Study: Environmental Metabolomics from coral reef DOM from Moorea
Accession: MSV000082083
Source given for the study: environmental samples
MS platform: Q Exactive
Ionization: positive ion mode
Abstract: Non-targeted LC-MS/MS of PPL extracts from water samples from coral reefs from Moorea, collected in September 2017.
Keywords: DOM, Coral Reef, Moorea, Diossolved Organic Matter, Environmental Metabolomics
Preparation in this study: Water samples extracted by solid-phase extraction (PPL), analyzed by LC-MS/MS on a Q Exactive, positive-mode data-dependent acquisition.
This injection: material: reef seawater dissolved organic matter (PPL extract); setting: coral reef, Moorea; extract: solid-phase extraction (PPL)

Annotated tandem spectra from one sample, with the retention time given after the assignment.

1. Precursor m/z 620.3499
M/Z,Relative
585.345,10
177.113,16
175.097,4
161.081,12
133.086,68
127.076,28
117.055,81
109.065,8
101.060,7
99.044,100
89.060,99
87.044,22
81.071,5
Likely formula C26H50O15 ([M+NH4]+, ion C26H54NO15+). Likely class: Carboxylic acids and derivatives. Elutes at 5.4 min.
Annotated peaks: 81.071: C6H9+; 87.044: C4H7O2+; 89.060: C4H9O2+; 99.044: C5H7O2+; 101.060: C5H9O2+; 109.065: C7H9O+; 117.055: C5H9O3+; 127.076: C7H11O2+; 133.086: C6H13O3+; 161.081: C7H13O4+; 175.097: C8H15O4+; 177.113: C8H17O4+
Ranked candidates for C26H50O15 [M+NH4]+: 0.46 O=C(O)CCOCCOCCOCCOCCOCCOCCOCCOCCOCCOCCOCCC(=O)O; 0.03 COC(=O)COCCOCCOCCOCCOCCOCCOCCOCCOCCOCCOCC(=O)OC; 0.51 not listed

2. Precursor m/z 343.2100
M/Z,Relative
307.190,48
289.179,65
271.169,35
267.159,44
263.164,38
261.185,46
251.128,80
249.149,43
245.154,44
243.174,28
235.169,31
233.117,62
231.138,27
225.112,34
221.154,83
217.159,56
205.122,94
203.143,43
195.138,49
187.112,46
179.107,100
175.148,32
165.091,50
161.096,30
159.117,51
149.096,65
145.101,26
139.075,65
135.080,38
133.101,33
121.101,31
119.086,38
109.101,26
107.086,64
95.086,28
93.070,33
Likely formula C18H30O6 ([M+H]+, ion C18H31O6+). Elutes at 5.4 min.
Annotated peaks: 93.070: C7H9+; 95.086: C7H11+; 107.086: C8H11+; 109.101: C8H13+; 119.086: C9H11+; 121.101: C9H13+; 133.101: C10H13+; 135.080: C9H11O+; 139.075: C8H11O2+; 145.101: C11H13+; 149.096: C10H13O+; 159.117: C12H15+; 161.096: C11H13O+; 165.091: C10H13O2+; 175.148: C13H19+; 179.107: C11H15O2+; 187.112: C13H15O+; 195.138: C12H19O2+; 217.159: C15H21O+; 221.154: C14H21O2+; 225.112: C12H17O4+; 231.138: C15H19O2+; 235.169: C15H23O2+; 243.174: C17H23O+; 245.154: C16H21O2+ loss of C2H10O4; 249.149: C15H21O3+ loss of C3H10O3; 261.185: C17H25O2+ loss of CH6O4; 263.164: C16H23O3+ loss of C2H8O3; 267.159: C15H23O4+ loss of C3H8O2; 271.169: C18H23O2+ loss of H8O4; 289.179: C18H25O3+ loss of 3 H2O; 307.190: C18H27O4+ loss of 2 H2O

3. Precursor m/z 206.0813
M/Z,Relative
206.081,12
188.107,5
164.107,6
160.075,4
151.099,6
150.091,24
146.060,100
Likely formula C11H11NO3 ([M+H]+, ion C11H12NO3+). Elutes at 5.0 min.
Annotated peaks: 146.060: C9H8NO+ loss of C2H4O2; 150.091: C9H12NO+ loss of C2O2; 160.075: C10H10NO+ loss of CH2O2; 206.081: C11H12NO3+ precursor

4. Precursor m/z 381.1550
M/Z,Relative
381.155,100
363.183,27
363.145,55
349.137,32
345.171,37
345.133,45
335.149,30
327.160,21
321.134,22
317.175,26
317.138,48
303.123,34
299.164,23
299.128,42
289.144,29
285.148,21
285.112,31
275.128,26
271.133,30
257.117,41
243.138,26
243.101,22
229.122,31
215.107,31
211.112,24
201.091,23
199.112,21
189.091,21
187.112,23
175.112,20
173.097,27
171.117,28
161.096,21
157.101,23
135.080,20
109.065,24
Ion formula C19H25O8+; adduct and structure open. Elutes at 5.3 min.
Annotated peaks: 109.065: C7H9O+; 135.080: C9H11O+; 157.101: C12H13+; 161.096: C11H13O+; 171.117: C13H15+; 173.097: C12H13O+; 175.112: C12H15O+; 187.112: C13H15O+; 189.091: C12H13O2+; 199.112: C14H15O+; 201.091: C13H13O2+; 211.112: C15H15O+; 215.107: C14H15O2+; 229.122: C15H17O2+; 243.101: C15H15O3+; 243.138: C16H19O2+; 257.117: C16H17O3+; 271.133: C17H19O3+; 275.128: C16H19O4+; 285.112: C17H17O4+ loss of C2H8O4; 285.148: C18H21O3+ loss of CH4O5; 289.144: C17H21O4+ loss of C2H4O4; 299.128: C18H19O4+ loss of CH6O4; 303.123: C17H19O5+ loss of C2H6O3; 317.138: C18H21O5+ loss of CH2O2 + H2O; 321.134: C17H21O6+ loss of C2H4O2; 335.149: C18H23O6+ loss of CH2O2; 345.133: C19H21O6+ loss of 2 H2O; 363.145: C19H23O7+ loss of H2O; 381.155: C19H25O8+ precursor

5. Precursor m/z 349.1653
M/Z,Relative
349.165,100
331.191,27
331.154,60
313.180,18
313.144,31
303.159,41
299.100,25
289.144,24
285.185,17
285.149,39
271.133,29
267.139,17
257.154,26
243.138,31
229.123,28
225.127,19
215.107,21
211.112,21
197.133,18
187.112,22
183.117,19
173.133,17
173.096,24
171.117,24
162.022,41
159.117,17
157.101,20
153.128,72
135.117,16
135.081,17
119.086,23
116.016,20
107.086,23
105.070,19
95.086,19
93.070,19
Ion formula C19H25O6+; adduct and structure open. Elutes at 6.4 min.
Annotated peaks: 93.070: C7H9+; 95.086: C7H11+; 105.070: C8H9+; 107.086: C8H11+; 119.086: C9H11+; 135.081: C9H11O+; 135.117: C10H15+; 153.128: C10H17O+; 157.101: C12H13+; 159.117: C12H15+; 171.117: C13H15+; 173.096: C12H13O+; 173.133: C13H17+; 183.117: C14H15+; 187.112: C13H15O+; 197.133: C15H17+; 211.112: C15H15O+; 215.107: C14H15O2+; 225.127: C16H17O+; 229.123: C15H17O2+; 243.138: C16H19O2+; 257.154: C17H21O2+ loss of C2H4O4; 267.139: C18H19O2+ loss of CH6O4; 271.133: C17H19O3+ loss of C2H6O3; 285.149: C18H21O3+ loss of CH2O2 + H2O; 289.144: C17H21O4+ loss of C2H4O2; 303.159: C18H23O4+ loss of CH2O2; 313.144: C19H21O4+ loss of 2 H2O; 331.154: C19H23O5+ loss of H2O; 349.165: C19H25O6+ precursor

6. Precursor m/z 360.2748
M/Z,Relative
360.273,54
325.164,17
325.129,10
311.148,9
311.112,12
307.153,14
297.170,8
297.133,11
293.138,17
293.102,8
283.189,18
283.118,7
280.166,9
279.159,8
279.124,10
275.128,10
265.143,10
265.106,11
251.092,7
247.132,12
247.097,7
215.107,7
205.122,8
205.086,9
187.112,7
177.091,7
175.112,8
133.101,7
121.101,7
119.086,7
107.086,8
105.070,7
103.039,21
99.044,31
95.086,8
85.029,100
Ion formula C19H38NO5+; adduct and structure open. Likely class: Fatty Acyls. Elutes at 6.3 min.
Annotated peaks: 85.029: C4H5O2+; 95.086: C7H11+; 99.044: C5H7O2+; 103.039: C4H7O3+; 105.070: C8H9+; 107.086: C8H11+; 119.086: C9H11+; 121.101: C9H13+; 133.101: C10H13+; 175.112: C12H15O+; 177.091: C11H13O2+; 187.112: C13H15O+; 360.273: C19H38NO5+ precursor

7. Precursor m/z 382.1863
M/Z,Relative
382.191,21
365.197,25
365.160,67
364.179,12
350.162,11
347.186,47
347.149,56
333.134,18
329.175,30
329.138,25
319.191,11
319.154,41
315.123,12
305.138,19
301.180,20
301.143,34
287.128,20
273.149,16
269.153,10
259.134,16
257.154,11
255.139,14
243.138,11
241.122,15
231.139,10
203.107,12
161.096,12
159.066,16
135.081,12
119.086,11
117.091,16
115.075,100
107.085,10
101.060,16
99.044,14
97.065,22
Ion formula C19H28NO7+; adduct and structure open. Elutes at 6.5 min.
Annotated peaks: 97.065: C6H9O+; 99.044: C5H7O2+; 101.060: C5H9O2+; 107.085: C8H11+; 115.075: C6H11O2+; 117.091: C6H13O2+; 119.086: C9H11+; 135.081: C9H11O+; 159.066: C7H11O4+; 161.096: C11H13O+; 203.107: C13H15O2+; 231.139: C15H19O2+; 241.122: C16H17O2+; 243.138: C16H19O2+; 257.154: C17H21O2+; 259.134: C16H19O3+; 269.153: C18H21O2+; 273.149: C17H21O3+; 287.128: C17H19O4+ loss of C2H9NO3; 301.143: C18H21O4+ loss of CH7NO3; 305.138: C17H21O5+ loss of C2H7NO2; 315.123: C18H19O5+ loss of CH9NO2; 319.154: C18H23O5+ loss of CH5NO2; 329.138: C19H21O5+ loss of 2 H2O + NH3; 333.134: C18H21O6+ loss of CH7NO; 347.149: C19H23O6+ loss of H2O + NH3; 365.160: C19H25O7+ loss of NH3; 382.191: C19H28NO7+ precursor

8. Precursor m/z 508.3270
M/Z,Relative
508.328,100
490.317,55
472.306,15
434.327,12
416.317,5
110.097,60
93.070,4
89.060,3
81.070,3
Ion formula C28H46NO7+; adduct and structure open. Elutes at 6.3 min.
Annotated peaks: 81.070: C6H9+; 93.070: C7H9+; 110.097: C7H12N+; 416.317: C26H42NO3+ loss of C2H4O4; 434.327: C26H44NO4+ loss of C2H2O3; 472.306: C28H42NO5+ loss of 2 H2O; 490.317: C28H44NO6+ loss of H2O; 508.328: C28H46NO7+ precursor

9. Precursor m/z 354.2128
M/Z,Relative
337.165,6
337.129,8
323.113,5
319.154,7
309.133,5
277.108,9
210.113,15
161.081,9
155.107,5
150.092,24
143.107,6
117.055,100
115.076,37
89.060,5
Ion formula C15H32NO8+; adduct and structure open. Elutes at 6.6 min.
Annotated peaks: 89.060: C4H9O2+; 115.076: C6H11O2+; 117.055: C5H9O3+; 143.107: C8H15O2+; 150.092: C9H12NO+; 155.107: C9H15O2+; 161.081: C7H13O4+

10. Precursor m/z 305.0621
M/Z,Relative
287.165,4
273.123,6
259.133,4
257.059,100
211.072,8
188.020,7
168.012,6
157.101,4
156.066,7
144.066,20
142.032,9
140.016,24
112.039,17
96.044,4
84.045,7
Ion formula C11H17N2O4S2+; adduct and structure open. Elutes at 5.8 min.
Annotated peaks: 84.045: C4H6NO+; 96.044: C5H6NO+; 112.039: C5H6NO2+; 140.016: C6H6NOS+; 142.032: C6H8NOS+; 144.066: C6H10NO3+; 156.066: C7H10NO3+; 168.012: C7H6NO2S+; 188.020: C7H10NOS2+; 211.072: C9H11N2O4+ loss of C2H6S2; 257.059: C10H13N2O4S+ loss of CH4S

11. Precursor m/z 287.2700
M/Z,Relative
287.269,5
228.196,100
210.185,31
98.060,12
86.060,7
Ion formula C16H35N2O2+; adduct and structure open. Elutes at 5.9 min.
Annotated peaks: 86.060: C4H8NO+; 98.060: C5H8NO+; 210.185: C13H24NO+ loss of C3H11NO; 228.196: C13H26NO2+ loss of C3H9N; 287.269: C16H35N2O2+ precursor

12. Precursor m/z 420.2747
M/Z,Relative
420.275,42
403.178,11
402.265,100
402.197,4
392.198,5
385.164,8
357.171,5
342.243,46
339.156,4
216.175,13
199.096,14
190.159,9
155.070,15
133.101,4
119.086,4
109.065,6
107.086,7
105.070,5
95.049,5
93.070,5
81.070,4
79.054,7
Likely formula C24H37NO5 ([M+H]+, ion C24H38NO5+). Elutes at 6.3 min.
Annotated peaks: 79.054: C6H7+; 81.070: C6H9+; 93.070: C7H9+; 95.049: C6H7O+; 105.070: C8H9+; 107.086: C8H11+; 109.065: C7H9O+; 119.086: C9H11+; 133.101: C10H13+; 155.070: C8H11O3+; 190.159: C13H20N+; 199.096: C10H15O4+; 216.175: C15H22N+; 342.243: C22H32NO2+ loss of C2H6O3; 402.265: C24H36NO4+ loss of H2O; 420.275: C24H38NO5+ precursor

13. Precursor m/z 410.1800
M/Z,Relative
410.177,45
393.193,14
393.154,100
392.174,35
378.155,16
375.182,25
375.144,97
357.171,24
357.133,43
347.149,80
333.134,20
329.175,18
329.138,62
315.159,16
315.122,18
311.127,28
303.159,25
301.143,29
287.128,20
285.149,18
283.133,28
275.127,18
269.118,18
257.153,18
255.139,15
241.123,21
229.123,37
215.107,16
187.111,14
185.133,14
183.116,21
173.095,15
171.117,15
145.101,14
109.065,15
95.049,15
Likely formula C20H24O8 ([M+NH4]+, ion C20H28NO8+). Elutes at 5.2 min.
Annotated peaks: 95.049: C6H7O+; 109.065: C7H9O+; 145.101: C11H13+; 171.117: C13H15+; 173.095: C12H13O+; 183.116: C14H15+; 185.133: C14H17+; 187.111: C13H15O+; 215.107: C14H15O2+; 229.123: C15H17O2+; 241.123: C16H17O2+; 255.139: C17H19O2+; 257.153: C17H21O2+; 269.118: C17H17O3+; 275.127: C16H19O4+; 283.133: C18H19O3+; 285.149: C18H21O3+; 287.128: C17H19O4+; 301.143: C18H21O4+; 303.159: C18H23O4+; 311.127: C19H19O4+ loss of CH9NO4; 315.122: C18H19O5+ loss of C2H9NO3; 315.159: C19H23O4+ loss of CH5NO4; 329.138: C19H21O5+ loss of CH7NO3; 333.134: C18H21O6+ loss of C2H7NO2; 347.149: C19H23O6+ loss of CH5NO2; 357.133: C20H21O6+ loss of 2 H2O + NH3; 375.144: C20H23O7+ loss of H2O + NH3; 378.155: C19H24NO7+ loss of CH4O; 393.154: C20H25O8+ loss of NH3; 410.177: C20H28NO8+ precursor

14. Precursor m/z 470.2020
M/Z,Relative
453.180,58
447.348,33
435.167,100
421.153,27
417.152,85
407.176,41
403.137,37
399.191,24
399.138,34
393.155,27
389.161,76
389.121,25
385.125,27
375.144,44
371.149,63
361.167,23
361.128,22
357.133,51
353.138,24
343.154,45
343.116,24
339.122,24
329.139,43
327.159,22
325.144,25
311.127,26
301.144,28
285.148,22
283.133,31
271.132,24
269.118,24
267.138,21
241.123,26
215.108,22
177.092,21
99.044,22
Likely formula C22H28O10 ([M+NH4]+, ion C22H32NO10+). Elutes at 5.1 min.
Annotated peaks: 99.044: C5H7O2+; 177.092: C11H13O2+; 215.108: C14H15O2+; 241.123: C16H17O2+; 285.148: C18H21O3+; 301.144: C18H21O4+; 311.127: C19H19O4+; 325.144: C20H21O4+; 327.159: C20H23O4+; 329.139: C19H21O5+; 339.122: C20H19O5+; 343.154: C20H23O5+; 353.138: C21H21O5+; 357.133: C20H21O6+; 361.128: C19H21O7+; 371.149: C21H23O6+ loss of CH9NO4; 375.144: C20H23O7+ loss of C2H9NO3; 393.155: C20H25O8+ loss of C2H7NO2; 435.167: C22H27O9+ loss of H2O + NH3

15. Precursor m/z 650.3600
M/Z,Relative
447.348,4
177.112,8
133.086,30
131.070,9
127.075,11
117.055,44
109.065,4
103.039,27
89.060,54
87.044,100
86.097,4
Likely formula C27H52O16 ([M+NH4]+, ion C27H56NO16+). Elutes at 5.4 min.
Annotated peaks: 87.044: C4H7O2+; 89.060: C4H9O2+; 103.039: C4H7O3+; 109.065: C7H9O+; 117.055: C5H9O3+; 127.075: C7H11O2+; 131.070: C6H11O3+; 133.086: C6H13O3+; 177.112: C8H17O4+
Ranked candidates for C27H52O16 [M+NH4]+: 0.30 COC(=O)COCCOCCOCCOCCOCCOCCOCCOCCOCCOCCOCCOCC(=O)O; 0.70 not listed

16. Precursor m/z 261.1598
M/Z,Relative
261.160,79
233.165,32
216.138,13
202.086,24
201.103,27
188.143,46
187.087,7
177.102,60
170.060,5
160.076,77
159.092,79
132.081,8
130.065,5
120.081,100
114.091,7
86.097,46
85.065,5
Ion formula C15H21N2O2+; adduct and structure open. Likely class: Indoles and derivatives. Elutes at 6.0 min.
Annotated peaks: 85.065: C5H9O+; 86.097: C5H12N+; 114.091: C6H12NO+; 120.081: C8H10N+; 130.065: C9H8N+; 132.081: C9H10N+; 159.092: C10H11N2+; 160.076: C10H10NO+; 177.102: C10H13N2O+ loss of C5H8O; 187.087: C11H11N2O+ loss of C4H10O; 188.143: C13H18N+ loss of C2H3NO2; 201.103: C12H13N2O+ loss of C3H8O; 202.086: C12H12NO2+ loss of C3H9N; 216.138: C14H18NO+ loss of CH3NO; 233.165: C14H21N2O+ loss of CO; 261.160: C15H21N2O2+ precursor

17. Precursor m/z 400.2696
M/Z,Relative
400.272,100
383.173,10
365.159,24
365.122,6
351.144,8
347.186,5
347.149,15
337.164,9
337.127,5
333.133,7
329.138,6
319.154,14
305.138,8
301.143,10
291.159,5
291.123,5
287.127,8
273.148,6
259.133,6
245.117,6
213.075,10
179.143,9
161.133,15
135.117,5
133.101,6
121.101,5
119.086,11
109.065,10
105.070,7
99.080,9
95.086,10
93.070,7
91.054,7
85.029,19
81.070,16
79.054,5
acylcarnitine; CAR 14:2;O2; C21H37NO6; [M+H]+. The places of the oxygens and of any double bond are not determined. Elutes at 5.6 min.
Annotated peaks: 79.054: C6H7+; 81.070: C6H9+; 85.029: C4H5O2+; 91.054: C7H7+; 93.070: C7H9+; 95.086: C7H11+; 99.080: C6H11O+; 105.070: C8H9+; 109.065: C7H9O+; 119.086: C9H11+; 121.101: C9H13+; 133.101: C10H13+; 135.117: C10H15+; 161.133: C12H17+; 179.143: C12H19O+; 400.272: C21H38NO6+ precursor
